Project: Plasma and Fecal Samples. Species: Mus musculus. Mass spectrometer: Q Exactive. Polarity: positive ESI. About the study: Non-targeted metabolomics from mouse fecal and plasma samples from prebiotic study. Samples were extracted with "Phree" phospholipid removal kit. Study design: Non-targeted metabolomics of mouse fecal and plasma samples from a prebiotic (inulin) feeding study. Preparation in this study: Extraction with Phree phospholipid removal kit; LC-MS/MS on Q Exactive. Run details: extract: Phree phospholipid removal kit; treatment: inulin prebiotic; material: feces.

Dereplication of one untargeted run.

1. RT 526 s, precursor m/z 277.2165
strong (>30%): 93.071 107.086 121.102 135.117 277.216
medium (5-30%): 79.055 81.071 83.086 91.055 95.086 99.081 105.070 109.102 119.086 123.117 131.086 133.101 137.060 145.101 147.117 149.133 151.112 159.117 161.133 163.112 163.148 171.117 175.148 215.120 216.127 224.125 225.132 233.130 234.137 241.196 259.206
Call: Ion formula C18H29O2+; adduct and structure open. (p = 1.00).
Fragment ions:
79.055 C6H7+
81.071 C6H9+
83.086 C6H11+
91.055 C7H7+
93.071 C7H9+
95.086 C7H11+
99.081 C6H11O+
105.070 C8H9+
107.086 C8H11+
109.102 C8H13+
119.086 C9H11+
121.102 C9H13+
123.117 C9H15+
131.086 C10H11+
133.101 C10H13+
135.117 C10H15+
137.060 C8H9O2+
145.101 C11H13+
147.117 C11H15+
149.133 C11H17+
151.112 C10H15O+
159.117 C12H15+
161.133 C12H17+
163.112 C11H15O+
163.148 C12H19+
175.148 C13H19+
241.196 C18H25+ (loss of 2 H2O)
259.206 C18H27O+ (loss of H2O)
277.216 C18H29O2+ (precursor)

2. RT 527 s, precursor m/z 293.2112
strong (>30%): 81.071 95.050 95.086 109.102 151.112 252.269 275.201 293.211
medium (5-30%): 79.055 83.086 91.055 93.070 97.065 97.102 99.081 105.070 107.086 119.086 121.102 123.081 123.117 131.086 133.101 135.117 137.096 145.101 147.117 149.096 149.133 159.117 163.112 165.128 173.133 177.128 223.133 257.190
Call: Ion formula C18H29O3+; adduct and structure open. (p = 1.00).
Fragment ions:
79.055 C6H7+
81.071 C6H9+
83.086 C6H11+
91.055 C7H7+
93.070 C7H9+
95.050 C6H7O+
95.086 C7H11+
97.065 C6H9O+
97.102 C7H13+
99.081 C6H11O+
105.070 C8H9+
107.086 C8H11+
109.102 C8H13+
119.086 C9H11+
121.102 C9H13+
123.081 C8H11O+
123.117 C9H15+
131.086 C10H11+
133.101 C10H13+
135.117 C10H15+
137.096 C9H13O+
145.101 C11H13+
147.117 C11H15+
149.096 C10H13O+
149.133 C11H17+
151.112 C10H15O+
159.117 C12H15+
163.112 C11H15O+
165.128 C11H17O+
173.133 C13H17+
177.128 C12H17O+
223.133 C13H19O3+ (loss of C5H10)
257.190 C18H25O+ (loss of 2 H2O)
275.201 C18H27O2+ (loss of H2O)
293.211 C18H29O3+ (precursor)

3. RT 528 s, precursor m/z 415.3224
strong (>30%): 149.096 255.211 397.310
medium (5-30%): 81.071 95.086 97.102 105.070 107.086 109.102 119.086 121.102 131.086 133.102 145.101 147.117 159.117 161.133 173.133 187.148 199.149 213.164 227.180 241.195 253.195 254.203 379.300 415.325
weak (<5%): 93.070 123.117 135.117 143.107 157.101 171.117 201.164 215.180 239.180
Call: Ion formula C27H43O3+; adduct and structure open. Class: Steroids and steroid derivatives. (p = 1.00).
Fragment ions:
81.071 C6H9+
93.070 C7H9+
95.086 C7H11+
97.102 C7H13+
105.070 C8H9+
107.086 C8H11+
109.102 C8H13+
119.086 C9H11+
121.102 C9H13+
131.086 C10H11+
133.102 C10H13+
135.117 C10H15+
143.107 C8H15O2+
145.101 C11H13+
147.117 C11H15+
149.096 C10H13O+
159.117 C12H15+
161.133 C12H17+
173.133 C13H17+
187.148 C14H19+
199.149 C15H19+
201.164 C15H21+
213.164 C16H21+
215.180 C16H23+
227.180 C17H23+
241.195 C18H25+
253.195 C19H25+
254.203 C19H26+•
255.211 C19H27+
379.300 C27H39O+ (loss of 2 H2O)
397.310 C27H41O2+ (loss of H2O)
415.325 C27H43O3+ (precursor)

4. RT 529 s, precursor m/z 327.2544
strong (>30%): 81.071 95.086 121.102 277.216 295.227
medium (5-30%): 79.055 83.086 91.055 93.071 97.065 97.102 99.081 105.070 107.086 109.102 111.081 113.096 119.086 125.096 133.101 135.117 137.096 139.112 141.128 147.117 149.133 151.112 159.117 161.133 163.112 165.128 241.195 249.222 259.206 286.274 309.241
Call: Ion C19H35O4+, likely [M+H]+ of C19H34O4; structure open. Class: Fatty Acyls. (p = 0.92).
Structure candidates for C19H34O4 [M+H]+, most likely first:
CCCCCC(=O)CCCC(=O)CCCCCCCC(=O)OC (in silico) 12%
other 88%
Fragment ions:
79.055 C6H7+
81.071 C6H9+
83.086 C6H11+
91.055 C7H7+
93.071 C7H9+
95.086 C7H11+
97.065 C6H9O+
97.102 C7H13+
99.081 C6H11O+
105.070 C8H9+
107.086 C8H11+
109.102 C8H13+
111.081 C7H11O+
113.096 C7H13O+
119.086 C9H11+
121.102 C9H13+
125.096 C8H13O+
133.101 C10H13+
135.117 C10H15+
137.096 C9H13O+
139.112 C9H15O+
141.128 C9H17O+
147.117 C11H15+
149.133 C11H17+
151.112 C10H15O+
159.117 C12H15+
161.133 C12H17+
163.112 C11H15O+
165.128 C11H17O+
241.195 C18H25+ (loss of CH10O4)
249.222 C17H29O+ (loss of C2H6O3)
259.206 C18H27O+ (loss of CH8O3)
277.216 C18H29O2+ (loss of CH6O2)
295.227 C18H31O3+ (loss of CH4O)

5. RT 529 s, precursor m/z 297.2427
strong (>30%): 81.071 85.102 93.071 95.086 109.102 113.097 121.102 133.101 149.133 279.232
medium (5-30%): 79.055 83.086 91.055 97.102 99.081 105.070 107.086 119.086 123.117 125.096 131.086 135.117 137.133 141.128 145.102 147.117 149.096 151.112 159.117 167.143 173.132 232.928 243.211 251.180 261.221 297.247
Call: Ion formula C18H33O3+; adduct and structure open. (p = 1.00).
Fragment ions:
79.055 C6H7+
81.071 C6H9+
83.086 C6H11+
85.102 C6H13+
91.055 C7H7+
93.071 C7H9+
95.086 C7H11+
97.102 C7H13+
99.081 C6H11O+
105.070 C8H9+
107.086 C8H11+
109.102 C8H13+
113.097 C7H13O+
119.086 C9H11+
121.102 C9H13+
123.117 C9H15+
125.096 C8H13O+
131.086 C10H11+
133.101 C10H13+
135.117 C10H15+
137.133 C10H17+
141.128 C9H17O+
145.102 C11H13+
147.117 C11H15+
149.096 C10H13O+
149.133 C11H17+
151.112 C10H15O+
159.117 C12H15+
167.143 C11H19O+
243.211 C18H27+ (loss of 3 H2O)
261.221 C18H29O+ (loss of 2 H2O)
279.232 C18H31O2+ (loss of H2O)

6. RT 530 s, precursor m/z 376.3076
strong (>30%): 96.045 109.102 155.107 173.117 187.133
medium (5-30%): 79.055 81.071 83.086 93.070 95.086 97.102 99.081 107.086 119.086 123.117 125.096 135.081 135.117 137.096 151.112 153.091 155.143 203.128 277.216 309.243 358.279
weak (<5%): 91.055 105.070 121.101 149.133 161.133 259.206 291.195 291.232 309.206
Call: Ion formula C20H42NO5+; adduct and structure open. Class: Fatty Acyls. (p = 0.90).
Fragment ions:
79.055 C6H7+
81.071 C6H9+
83.086 C6H11+
93.070 C7H9+
95.086 C7H11+
97.102 C7H13+
99.081 C6H11O+
107.086 C8H11+
109.102 C8H13+
119.086 C9H11+
121.101 C9H13+
123.117 C9H15+
125.096 C8H13O+
135.081 C9H11O+
135.117 C10H15+
137.096 C9H13O+
151.112 C10H15O+
153.091 C9H13O2+
155.107 C9H15O2+
155.143 C10H19O+
161.133 C12H17+
173.117 C9H17O3+
187.133 C10H19O3+
203.128 C10H19O4+
259.206 C18H27O+
277.216 C18H29O2+ (loss of C2H13NO3)
291.232 C19H31O2+ (loss of CH11NO3)
309.243 C19H33O3+ (loss of CH9NO2)

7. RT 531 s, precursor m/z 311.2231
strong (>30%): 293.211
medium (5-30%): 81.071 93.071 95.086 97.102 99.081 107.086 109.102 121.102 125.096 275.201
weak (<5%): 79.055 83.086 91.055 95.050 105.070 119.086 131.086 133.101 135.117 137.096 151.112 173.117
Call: Ion formula C18H31O4+; adduct and structure open. (p = 1.00).
Fragment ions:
79.055 C6H7+
81.071 C6H9+
83.086 C6H11+
93.071 C7H9+
95.086 C7H11+
97.102 C7H13+
99.081 C6H11O+
107.086 C8H11+
109.102 C8H13+
121.102 C9H13+
125.096 C8H13O+
135.117 C10H15+
275.201 C18H27O2+ (loss of 2 H2O)
293.211 C18H29O3+ (loss of H2O)

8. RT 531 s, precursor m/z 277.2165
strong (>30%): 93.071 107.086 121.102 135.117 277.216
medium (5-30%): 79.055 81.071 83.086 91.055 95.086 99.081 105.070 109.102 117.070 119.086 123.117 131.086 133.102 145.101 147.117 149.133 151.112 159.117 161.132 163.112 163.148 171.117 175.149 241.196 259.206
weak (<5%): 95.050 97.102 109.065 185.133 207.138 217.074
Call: Ion formula C18H29O2+; adduct and structure open. (p = 1.00).
Fragment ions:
79.055 C6H7+
81.071 C6H9+
83.086 C6H11+
91.055 C7H7+
93.071 C7H9+
95.050 C6H7O+
95.086 C7H11+
97.102 C7H13+
99.081 C6H11O+
105.070 C8H9+
107.086 C8H11+
109.065 C7H9O+
109.102 C8H13+
117.070 C9H9+
119.086 C9H11+
121.102 C9H13+
123.117 C9H15+
131.086 C10H11+
133.102 C10H13+
135.117 C10H15+
145.101 C11H13+
147.117 C11H15+
149.133 C11H17+
151.112 C10H15O+
159.117 C12H15+
161.132 C12H17+
163.112 C11H15O+
163.148 C12H19+
175.149 C13H19+
207.138 C13H19O2+ (loss of C5H10)
241.196 C18H25+ (loss of 2 H2O)
259.206 C18H27O+ (loss of H2O)
277.216 C18H29O2+ (precursor)

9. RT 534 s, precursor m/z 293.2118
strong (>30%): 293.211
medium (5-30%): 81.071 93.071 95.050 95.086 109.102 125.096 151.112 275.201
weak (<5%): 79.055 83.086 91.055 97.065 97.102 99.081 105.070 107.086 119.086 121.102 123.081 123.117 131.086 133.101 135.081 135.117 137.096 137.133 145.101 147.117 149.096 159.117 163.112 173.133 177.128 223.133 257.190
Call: Ion formula C18H29O3+; adduct and structure open. (p = 1.00).
Fragment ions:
79.055 C6H7+
81.071 C6H9+
83.086 C6H11+
91.055 C7H7+
93.071 C7H9+
95.050 C6H7O+
95.086 C7H11+
97.065 C6H9O+
97.102 C7H13+
99.081 C6H11O+
105.070 C8H9+
107.086 C8H11+
109.102 C8H13+
119.086 C9H11+
121.102 C9H13+
123.081 C8H11O+
123.117 C9H15+
125.096 C8H13O+
131.086 C10H11+
133.101 C10H13+
135.081 C9H11O+
135.117 C10H15+
137.096 C9H13O+
137.133 C10H17+
145.101 C11H13+
147.117 C11H15+
149.096 C10H13O+
151.112 C10H15O+
159.117 C12H15+
163.112 C11H15O+
173.133 C13H17+
177.128 C12H17O+
223.133 C13H19O3+ (loss of C5H10)
257.190 C18H25O+ (loss of 2 H2O)
275.201 C18H27O2+ (loss of H2O)
293.211 C18H29O3+ (precursor)

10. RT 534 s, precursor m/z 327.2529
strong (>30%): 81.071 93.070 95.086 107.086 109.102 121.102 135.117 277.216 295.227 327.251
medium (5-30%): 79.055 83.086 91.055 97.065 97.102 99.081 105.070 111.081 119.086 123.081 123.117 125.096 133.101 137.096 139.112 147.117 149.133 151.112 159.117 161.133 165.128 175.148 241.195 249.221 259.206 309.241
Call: Ion C19H35O4+, likely [M+H]+ of C19H34O4; structure open. (p = 0.75).
Fragment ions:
79.055 C6H7+
81.071 C6H9+
83.086 C6H11+
91.055 C7H7+
93.070 C7H9+
95.086 C7H11+
97.065 C6H9O+
97.102 C7H13+
99.081 C6H11O+
105.070 C8H9+
107.086 C8H11+
109.102 C8H13+
111.081 C7H11O+
119.086 C9H11+
121.102 C9H13+
123.081 C8H11O+
123.117 C9H15+
125.096 C8H13O+
133.101 C10H13+
135.117 C10H15+
137.096 C9H13O+
139.112 C9H15O+
147.117 C11H15+
149.133 C11H17+
151.112 C10H15O+
159.117 C12H15+
161.133 C12H17+
165.128 C11H17O+
175.148 C13H19+
241.195 C18H25+ (loss of CH10O4)
249.221 C17H29O+ (loss of C2H6O3)
259.206 C18H27O+ (loss of CH8O3)
277.216 C18H29O2+ (loss of CH6O2)
295.227 C18H31O3+ (loss of CH4O)
327.251 C19H35O4+ (precursor)

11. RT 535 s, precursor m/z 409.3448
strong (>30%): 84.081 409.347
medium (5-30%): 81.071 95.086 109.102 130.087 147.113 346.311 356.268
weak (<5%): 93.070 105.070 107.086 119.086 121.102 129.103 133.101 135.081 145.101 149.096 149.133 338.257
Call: Ion C24H45N2O3+, likely [M+H]+ of C24H44N2O3; structure open. (p = 0.92).
Fragment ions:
81.071 C6H9+
84.081 C5H10N+
95.086 C7H11+
107.086 C8H11+
109.102 C8H13+
121.102 C9H13+
130.087 C6H12NO2+
135.081 C9H11O+
147.113 C6H15N2O2+
346.311 C23H40NO+ (loss of CH5NO2)
409.347 C24H45N2O3+ (precursor)

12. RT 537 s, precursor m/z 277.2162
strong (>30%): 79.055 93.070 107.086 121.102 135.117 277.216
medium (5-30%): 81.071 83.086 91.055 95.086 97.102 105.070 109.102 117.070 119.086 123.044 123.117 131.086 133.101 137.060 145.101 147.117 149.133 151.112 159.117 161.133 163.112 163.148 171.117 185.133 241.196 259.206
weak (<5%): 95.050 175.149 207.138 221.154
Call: Ion formula C18H29O2+; adduct and structure open. (p = 1.00) May be an in-source fragment of 10.
Fragment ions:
79.055 C6H7+
81.071 C6H9+
83.086 C6H11+
91.055 C7H7+
93.070 C7H9+
95.050 C6H7O+
95.086 C7H11+
97.102 C7H13+
105.070 C8H9+
107.086 C8H11+
109.102 C8H13+
117.070 C9H9+
119.086 C9H11+
121.102 C9H13+
123.044 C7H7O2+
123.117 C9H15+
131.086 C10H11+
133.101 C10H13+
135.117 C10H15+
137.060 C8H9O2+
145.101 C11H13+
147.117 C11H15+
149.133 C11H17+
151.112 C10H15O+
159.117 C12H15+
161.133 C12H17+
163.112 C11H15O+
163.148 C12H19+
175.149 C13H19+
207.138 C13H19O2+ (loss of C5H10)
221.154 C14H21O2+ (loss of C4H8)
241.196 C18H25+ (loss of 2 H2O)
259.206 C18H27O+ (loss of H2O)
277.216 C18H29O2+ (precursor)

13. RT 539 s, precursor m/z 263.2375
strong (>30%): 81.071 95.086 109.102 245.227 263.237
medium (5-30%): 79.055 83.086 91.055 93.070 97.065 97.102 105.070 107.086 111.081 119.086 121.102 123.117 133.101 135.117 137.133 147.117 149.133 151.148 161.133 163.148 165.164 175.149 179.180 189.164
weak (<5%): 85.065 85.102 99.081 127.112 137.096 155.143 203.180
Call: Ion formula C18H31O+; adduct and structure open. Class: Fatty Acyls. (p = 1.00).
Fragment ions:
79.055 C6H7+
81.071 C6H9+
83.086 C6H11+
85.065 C5H9O+
85.102 C6H13+
91.055 C7H7+
93.070 C7H9+
95.086 C7H11+
97.065 C6H9O+
97.102 C7H13+
99.081 C6H11O+
105.070 C8H9+
107.086 C8H11+
109.102 C8H13+
111.081 C7H11O+
119.086 C9H11+
121.102 C9H13+
123.117 C9H15+
127.112 C8H15O+
133.101 C10H13+
135.117 C10H15+
137.096 C9H13O+
137.133 C10H17+
147.117 C11H15+
149.133 C11H17+
151.148 C11H19+
155.143 C10H19O+
161.133 C12H17+
163.148 C12H19+
165.164 C12H21+ (loss of C6H10O)
175.149 C13H19+ (loss of C5H12O)
179.180 C13H23+ (loss of C5H8O)
189.164 C14H21+ (loss of C4H10O)
203.180 C15H23+ (loss of C3H8O)
245.227 C18H29+ (loss of H2O)
263.237 C18H31O+ (precursor)

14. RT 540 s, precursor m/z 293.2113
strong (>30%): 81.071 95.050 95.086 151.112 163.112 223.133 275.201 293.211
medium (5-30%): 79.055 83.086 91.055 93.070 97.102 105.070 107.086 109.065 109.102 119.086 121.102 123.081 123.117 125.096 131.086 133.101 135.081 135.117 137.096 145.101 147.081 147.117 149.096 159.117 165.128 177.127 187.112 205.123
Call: Ion formula C18H29O3+; adduct and structure open. (p = 1.00).
Fragment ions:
79.055 C6H7+
81.071 C6H9+
83.086 C6H11+
91.055 C7H7+
93.070 C7H9+
95.050 C6H7O+
95.086 C7H11+
97.102 C7H13+
105.070 C8H9+
107.086 C8H11+
109.065 C7H9O+
109.102 C8H13+
119.086 C9H11+
121.102 C9H13+
123.081 C8H11O+
123.117 C9H15+
125.096 C8H13O+
131.086 C10H11+
133.101 C10H13+
135.081 C9H11O+
135.117 C10H15+
137.096 C9H13O+
145.101 C11H13+
147.081 C10H11O+
147.117 C11H15+
149.096 C10H13O+
151.112 C10H15O+
159.117 C12H15+
163.112 C11H15O+
165.128 C11H17O+
177.127 C12H17O+
205.123 C13H17O2+ (loss of C5H12O)
223.133 C13H19O3+ (loss of C5H10)
275.201 C18H27O2+ (loss of H2O)
293.211 C18H29O3+ (precursor)

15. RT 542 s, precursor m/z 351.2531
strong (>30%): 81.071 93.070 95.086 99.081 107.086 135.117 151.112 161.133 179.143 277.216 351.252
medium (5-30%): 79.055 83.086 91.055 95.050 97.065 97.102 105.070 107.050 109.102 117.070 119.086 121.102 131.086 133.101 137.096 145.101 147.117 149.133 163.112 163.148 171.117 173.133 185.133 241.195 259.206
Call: Level 3: related to FA 18:3;O, with +C3H4O (+56.0262 Da). So [M+H]+ of C21H34O4. Treat the relationship as a lead only.
Fragment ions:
79.055 C6H7+
81.071 C6H9+
83.086 C6H11+
91.055 C7H7+
93.070 C7H9+
95.050 C6H7O+
95.086 C7H11+
97.065 C6H9O+
97.102 C7H13+
99.081 C6H11O+
105.070 C8H9+
107.050 C7H7O+
107.086 C8H11+
109.102 C8H13+
119.086 C9H11+
121.102 C9H13+
131.086 C10H11+
133.101 C10H13+
135.117 C10H15+
137.096 C9H13O+
145.101 C11H13+
147.117 C11H15+
149.133 C11H17+
151.112 C10H15O+
161.133 C12H17+
163.112 C11H15O+
163.148 C12H19+
179.143 C12H19O+
241.195 C18H25+
277.216 C18H29O2+ (loss of C3H6O2)
351.252 C21H35O4+ (precursor)

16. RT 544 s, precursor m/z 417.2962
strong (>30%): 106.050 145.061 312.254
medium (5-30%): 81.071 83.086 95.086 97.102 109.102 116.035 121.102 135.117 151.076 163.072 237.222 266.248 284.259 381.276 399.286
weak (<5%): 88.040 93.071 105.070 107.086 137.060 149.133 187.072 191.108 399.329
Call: Ion C21H41N2O6+, likely [M+H]+ of C21H40N2O6; structure open. Class: Carboxylic acids and derivatives. (p = 0.97).
Structure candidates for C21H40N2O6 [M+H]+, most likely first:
CCCCCCCCCCCCCC(O)CC(=O)NCC(=O)NC(CO)C(=O)O (in silico) 15%
CC(C)CCCCCCCCCCC(O)CC(=O)NCC(=O)NC(CO)C(=O)O (in silico) 6%
other 79%
Fragment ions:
81.071 C6H9+
83.086 C6H11+
93.071 C7H9+
95.086 C7H11+
97.102 C7H13+
106.050 C3H8NO3+
107.086 C8H11+
109.102 C8H13+
116.035 C4H6NO3+
121.102 C9H13+
135.117 C10H15+
137.060 C8H9O2+
145.061 C5H9N2O3+
149.133 C11H17+
151.076 C9H11O2+
163.072 C5H11N2O4+
187.072 C7H11N2O4+
237.222 C16H29O+
266.248 C17H32NO+
284.259 C17H34NO2+
312.254 C18H34NO3+
381.276 C21H37N2O4+ (loss of 2 H2O)
399.286 C21H39N2O5+ (loss of H2O)

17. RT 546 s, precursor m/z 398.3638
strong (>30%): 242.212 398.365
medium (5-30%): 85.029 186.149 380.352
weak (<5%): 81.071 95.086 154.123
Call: Ion formula C24H48NO3+; adduct and structure open. (p = 0.96).
Fragment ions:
85.029 C4H5O2+
186.149 C10H20NO2+
242.212 C14H28NO2+
380.352 C24H46NO2+ (loss of H2O)
398.365 C24H48NO3+ (precursor)

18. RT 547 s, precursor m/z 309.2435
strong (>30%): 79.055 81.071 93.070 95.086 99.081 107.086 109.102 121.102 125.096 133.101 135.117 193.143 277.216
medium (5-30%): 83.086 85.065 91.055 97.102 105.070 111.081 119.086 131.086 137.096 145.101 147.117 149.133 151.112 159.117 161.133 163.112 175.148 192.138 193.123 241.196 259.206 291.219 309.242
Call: Ion formula C19H33O3+; adduct and structure open. Class: Fatty Acyls. (p = 1.00).
Fragment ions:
79.055 C6H7+
81.071 C6H9+
83.086 C6H11+
85.065 C5H9O+
91.055 C7H7+
93.070 C7H9+
95.086 C7H11+
97.102 C7H13+
99.081 C6H11O+
105.070 C8H9+
107.086 C8H11+
109.102 C8H13+
111.081 C7H11O+
119.086 C9H11+
121.102 C9H13+
125.096 C8H13O+
131.086 C10H11+
133.101 C10H13+
135.117 C10H15+
137.096 C9H13O+
145.101 C11H13+
147.117 C11H15+
149.133 C11H17+
151.112 C10H15O+
159.117 C12H15+
161.133 C12H17+
163.112 C11H15O+
175.148 C13H19+
193.123 C12H17O2+
241.196 C18H25+ (loss of CH8O3)
259.206 C18H27O+ (loss of CH6O2)
277.216 C18H29O2+ (loss of CH4O)
309.242 C19H33O3+ (precursor)
